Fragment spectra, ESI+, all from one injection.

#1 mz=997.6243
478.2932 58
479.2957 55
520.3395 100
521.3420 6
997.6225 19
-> Unknown. Retention time: 6.9 min.

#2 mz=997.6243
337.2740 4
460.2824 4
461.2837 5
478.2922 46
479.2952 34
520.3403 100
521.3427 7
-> No annotation. Retention time: 6.9 min.

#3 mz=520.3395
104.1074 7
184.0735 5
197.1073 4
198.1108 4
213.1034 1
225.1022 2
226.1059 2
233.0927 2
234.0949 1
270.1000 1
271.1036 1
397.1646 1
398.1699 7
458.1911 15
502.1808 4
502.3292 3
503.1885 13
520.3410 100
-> Lipid: LPC 18:2 (C26H50NO7P, [M+H]+). Possibly an in-source product of scan 1. Retention time: 6.9 min.
Peaks:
- 104.1074: C5H14NO+
- 184.0735: C5H15NO4P+
- 233.0927: C10H18O4P+
- 502.3292: C26H49NO6P+ (H2O lost)
- 520.3410: C26H51NO7P+ precursor

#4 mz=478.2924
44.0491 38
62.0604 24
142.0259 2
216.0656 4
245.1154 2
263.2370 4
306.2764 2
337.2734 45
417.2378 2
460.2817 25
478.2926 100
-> Level 3: LPE 18:2 | C23H44NO7P | [M+H]+. Possibly an in-source product of scan 1. Retention time: 6.9 min.
Peaks:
- 44.0491: C2H6N+
- 62.0604: C2H8NO+
- 142.0259: C2H9NO4P+
- 216.0656: C12H10NO3+
- 245.1154: C8H22O6P+
- 263.2370: C18H31O+
- 337.2734: C21H37O3+
- 417.2378: C21H38O6P+ (C2H7NO lost)
- 460.2817: C23H43NO6P+ (H2O lost)
- 478.2926: C23H45NO7P+ precursor

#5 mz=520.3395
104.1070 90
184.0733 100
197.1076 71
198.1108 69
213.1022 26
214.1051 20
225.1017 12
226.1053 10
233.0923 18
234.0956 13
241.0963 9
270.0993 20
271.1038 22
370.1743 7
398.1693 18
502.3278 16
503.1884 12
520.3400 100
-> Level 3: LPC 18:2 | C26H50NO7P | [M+H]+. Retention time: 7.0 min.
Peaks:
- 104.1070: C5H14NO+
- 184.0733: C5H15NO4P+
- 233.0923: C10H18O4P+
- 502.3278: C26H49NO6P+ (H2O lost)
- 520.3400: C26H51NO7P+ precursor

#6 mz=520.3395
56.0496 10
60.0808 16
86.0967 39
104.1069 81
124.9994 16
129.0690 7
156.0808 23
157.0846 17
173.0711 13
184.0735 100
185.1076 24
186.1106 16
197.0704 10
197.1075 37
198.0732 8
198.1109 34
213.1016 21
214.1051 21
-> lysophosphatidylcholine; LPC 18:2; C26H50NO7P; [M+H]+. Retention time: 7.0 min.
Peaks:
- 56.0496: C3H6N+
- 60.0808: C3H10N+
- 86.0967: C5H12N+
- 104.1069: C5H14NO+
- 124.9994: C2H6O4P+
- 129.0690: C10H9+
- 156.0808: C11H10N+
- 184.0735: C5H15NO4P+

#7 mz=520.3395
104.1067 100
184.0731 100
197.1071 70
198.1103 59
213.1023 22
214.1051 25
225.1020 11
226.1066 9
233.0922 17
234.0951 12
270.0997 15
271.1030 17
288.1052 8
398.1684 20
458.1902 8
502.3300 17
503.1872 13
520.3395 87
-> [M+H]+ of LPC 18:2, C26H50NO7P (rule-based lipid annotation). Retention time: 7.0 min.
Peaks:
- 104.1067: C5H14NO+
- 184.0731: C5H15NO4P+
- 226.1066: C11H16NO4+
- 502.3300: C26H49NO6P+ (H2O lost)
- 520.3395: C26H51NO7P+ precursor

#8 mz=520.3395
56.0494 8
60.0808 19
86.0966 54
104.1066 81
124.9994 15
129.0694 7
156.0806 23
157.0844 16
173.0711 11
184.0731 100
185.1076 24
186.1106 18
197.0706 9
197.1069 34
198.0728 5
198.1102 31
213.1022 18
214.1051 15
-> lysophosphatidylcholine; LPC 18:2; C26H50NO7P; [M+H]+. Retention time: 7.0 min.
Peaks:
- 56.0494: C3H6N+
- 60.0808: C3H10N+
- 86.0966: C5H12N+
- 104.1066: C5H14NO+
- 124.9994: C2H6O4P+
- 129.0694: C10H9+
- 156.0806: C11H10N+
- 184.0731: C5H15NO4P+

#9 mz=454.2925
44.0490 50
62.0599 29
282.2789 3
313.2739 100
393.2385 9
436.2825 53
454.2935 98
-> [M+H]+ of LPE 16:0, C21H44NO7P (rule-based lipid annotation). Retention time: 7.0 min.
Peaks:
- 44.0490: C2H6N+
- 62.0599: C2H8NO+
- 313.2739: C19H37O3+
- 393.2385: C19H38O6P+ (C2H7NO lost)
- 436.2825: C21H43NO6P+ (H2O lost)
- 454.2935: C21H45NO7P+ precursor

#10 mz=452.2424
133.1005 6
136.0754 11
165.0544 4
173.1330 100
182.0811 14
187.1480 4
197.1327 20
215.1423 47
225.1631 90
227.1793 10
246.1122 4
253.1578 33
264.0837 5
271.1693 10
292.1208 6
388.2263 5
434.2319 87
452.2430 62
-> The ion is C27H34NO5+. Retention time: 7.0 min.
Peaks:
- 133.1005: C10H13+
- 136.0754: C8H10NO+
- 165.0544: C9H9O3+
- 173.1330: C13H17+
- 182.0811: C9H12NO3+
- 187.1480: C14H19+
- 197.1327: C15H17+
- 215.1423: C15H19O+
- 225.1631: C17H21+
- 227.1793: C17H23+
- 253.1578: C18H21O+
- 271.1693: C18H23O2+
- 388.2263: C26H30NO2+ (CH2O2 + H2O lost)
- 434.2319: C27H32NO4+ (H2O lost)
- 452.2430: C27H34NO5+ precursor

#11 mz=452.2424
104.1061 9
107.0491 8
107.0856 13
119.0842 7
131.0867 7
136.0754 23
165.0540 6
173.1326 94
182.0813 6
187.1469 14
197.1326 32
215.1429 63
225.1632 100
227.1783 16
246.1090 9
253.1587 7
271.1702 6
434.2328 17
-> The ion is C27H34NO5+. Retention time: 7.0 min.
Peaks:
- 104.1061: C5H14NO+
- 107.0491: C7H7O+
- 107.0856: C8H11+
- 136.0754: C8H10NO+
- 165.0540: C9H9O3+
- 173.1326: C13H17+
- 182.0813: C9H12NO3+
- 187.1469: C14H19+
- 197.1326: C15H17+
- 215.1429: C15H19O+
- 225.1632: C17H21+
- 227.1783: C17H23+
- 253.1587: C18H21O+
- 434.2328: C27H32NO4+ (H2O lost)
Candidates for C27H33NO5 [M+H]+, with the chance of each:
- 0.13 CC=C(C)C=C(C)C=CC=C(C)C=CC(=O)C(C)C(=O)NC(Cc1ccc(O)cc1)C(=O)O
- 0.87 not listed

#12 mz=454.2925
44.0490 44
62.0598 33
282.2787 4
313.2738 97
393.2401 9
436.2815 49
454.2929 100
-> Lipid: LPE 16:0 (C21H44NO7P, [M+H]+). Retention time: 7.0 min.
Peaks:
- 44.0490: C2H6N+
- 62.0598: C2H8NO+
- 313.2738: C19H37O3+
- 393.2401: C19H38O6P+ (C2H7NO lost)
- 436.2815: C21H43NO6P+ (H2O lost)
- 454.2929: C21H45NO7P+ precursor

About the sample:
Source: Penicillium atrosanguineum
MS platform: 6545 Q-TOF LC/MS
Preparation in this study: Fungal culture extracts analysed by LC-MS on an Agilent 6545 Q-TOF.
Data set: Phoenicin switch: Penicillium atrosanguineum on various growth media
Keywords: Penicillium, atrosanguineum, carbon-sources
